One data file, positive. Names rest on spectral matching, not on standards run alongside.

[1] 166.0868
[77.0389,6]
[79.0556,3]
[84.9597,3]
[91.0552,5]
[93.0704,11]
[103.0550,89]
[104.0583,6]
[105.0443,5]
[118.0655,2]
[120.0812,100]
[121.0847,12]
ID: Neutral formula C9H11NO2 ([M+H]+); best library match Phenylalanine, SMILES NC(Cc1ccccc1)C(=O)O. Elutes at 19 s.
Annotated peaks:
- 79.0556 = C6H7+ (piece *c1ccccc1)
- 91.0552 = C7H7+ benzyl/tropylium
- 93.0704 = C7H9+ (piece *Cc1ccccc1)
- 103.0550 = C8H7+ loss of CH5NO2
- 120.0812 = C8H10N+ phenylalanine immonium

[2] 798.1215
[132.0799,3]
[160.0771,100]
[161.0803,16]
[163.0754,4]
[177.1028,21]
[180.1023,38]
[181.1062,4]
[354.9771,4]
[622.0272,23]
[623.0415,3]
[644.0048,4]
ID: Unknown. Elutes at 20 s.

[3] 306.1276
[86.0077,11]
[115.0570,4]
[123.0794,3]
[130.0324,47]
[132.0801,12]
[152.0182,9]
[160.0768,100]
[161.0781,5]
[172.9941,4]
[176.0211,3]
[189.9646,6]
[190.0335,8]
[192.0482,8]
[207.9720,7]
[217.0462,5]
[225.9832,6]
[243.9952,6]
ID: Likely formula C15H19N3O2S ([M+H]+, ion C15H20N3O2S+). (p = 0.94). Elutes at 239 s.
Annotated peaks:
- 130.0324 = C5H8NOS+
- 152.0182 = C7H6NOS+
- 160.0768 = C10H10NO+
- 190.0335 = C10H8NOS+
- 192.0482 = C10H10NOS+

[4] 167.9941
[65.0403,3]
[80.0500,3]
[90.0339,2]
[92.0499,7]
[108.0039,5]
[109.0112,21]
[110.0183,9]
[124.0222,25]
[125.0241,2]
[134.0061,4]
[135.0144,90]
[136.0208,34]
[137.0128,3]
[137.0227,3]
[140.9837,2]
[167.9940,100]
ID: [M+H]+ of 2-Mercaptobenzothiazole (C7H5NS2); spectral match. S=c1[nH]c2ccccc2s1 Stereochemistry is not determined. Elutes at 263 s.
Annotated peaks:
- 90.0339 = C6H4N+ loss of CH2S2
- 92.0499 = C6H6N+ loss of CS2
- 109.0112 = C6H5S+ loss of CHNS
- 110.0183 = C6H6S+•
- 124.0222 = C6H6NS+ loss of CS
- 134.0061 = C7H4NS+ loss of H2S
- 135.0144 = C7H5NS+•
- 140.9837 = C6H5S2+ loss of HCN
- 167.9940 = C7H6NS2+ precursor

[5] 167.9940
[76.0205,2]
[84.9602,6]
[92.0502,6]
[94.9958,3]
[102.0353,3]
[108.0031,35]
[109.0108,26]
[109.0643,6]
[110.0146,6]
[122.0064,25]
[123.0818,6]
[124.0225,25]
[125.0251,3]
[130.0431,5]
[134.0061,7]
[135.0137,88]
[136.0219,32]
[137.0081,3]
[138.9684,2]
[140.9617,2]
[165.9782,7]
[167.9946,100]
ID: Level 3: C7H5NS2 | [M+H]+ | 2-Mercaptobenzothiazole or isomer | S=c1[nH]c2ccccc2s1. Elutes at 273 s.
Annotated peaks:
- 92.0502 = C6H6N+ loss of CS2
- 109.0108 = C6H5S+ loss of CHNS
- 124.0225 = C6H6NS+ loss of CS
- 135.0137 = C7H5NS+•
- 136.0219 = C7H6NS+ loss of S
- 167.9946 = C7H6NS2+ precursor

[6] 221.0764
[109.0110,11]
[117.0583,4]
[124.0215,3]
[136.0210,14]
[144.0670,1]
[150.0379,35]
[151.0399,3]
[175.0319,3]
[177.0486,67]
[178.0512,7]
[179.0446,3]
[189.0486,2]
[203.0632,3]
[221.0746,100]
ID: 2-(4-Morpholinyl)benzothiazole, C11H12N2OS, [M+H]+, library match (level 2). SMILES c1ccc2sc(N3CCOCC3)nc2c1. Elutes at 278 s.
Annotated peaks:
- 109.0110 = C6H5S+
- 124.0215 = C6H6NS+ loss of C5H7NO
- 150.0379 = C8H8NS+ loss of C3H5NO
- 177.0486 = C9H9N2S+ loss of C2H4O
- 189.0486 = C10H9N2S+ loss of CH4O
- 221.0746 = C11H13N2OS+ precursor

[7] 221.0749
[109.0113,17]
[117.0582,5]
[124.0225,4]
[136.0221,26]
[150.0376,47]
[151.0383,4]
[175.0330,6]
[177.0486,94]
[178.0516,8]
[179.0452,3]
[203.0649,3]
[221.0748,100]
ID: Putatively 2-(4-Morpholinyl)benzothiazole (C11H12N2OS, [M+H]+): c1ccc2sc(N3CCOCC3)nc2c1. Elutes at 281 s.
Annotated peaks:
- 109.0113 = C6H5S+
- 124.0225 = C6H6NS+ loss of C5H7NO
- 136.0221 = C7H6NS+ (piece *c1nc2ccccc2s1)
- 150.0376 = C8H8NS+ loss of C3H5NO
- 175.0330 = C9H7N2S+ loss of C2H6O
- 177.0486 = C9H9N2S+ loss of C2H4O
- 203.0649 = C11H11N2S+ loss of H2O
- 221.0748 = C11H13N2OS+ precursor

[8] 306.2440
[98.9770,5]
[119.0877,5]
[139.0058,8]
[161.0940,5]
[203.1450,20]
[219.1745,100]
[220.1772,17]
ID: Composition C19H32NO2+; not identified further. Class: Benzene and substituted derivatives. (p = 1.00). Elutes at 310 s.
Annotated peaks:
- 203.1450 = C14H19O+
- 219.1745 = C15H23O+ loss of C4H9NO

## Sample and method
Source given for the study: food metagenome
MS platform: maXis
Preparation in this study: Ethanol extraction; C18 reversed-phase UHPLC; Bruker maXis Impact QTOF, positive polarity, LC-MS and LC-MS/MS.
Setting: Amazon food
Extract: ethanol
Food: Green fried plaintain
Material: food
Method: C18 RP-UHPLC, maXis Impact, positive mode
Project: UrbanizationGradient Foods
Repository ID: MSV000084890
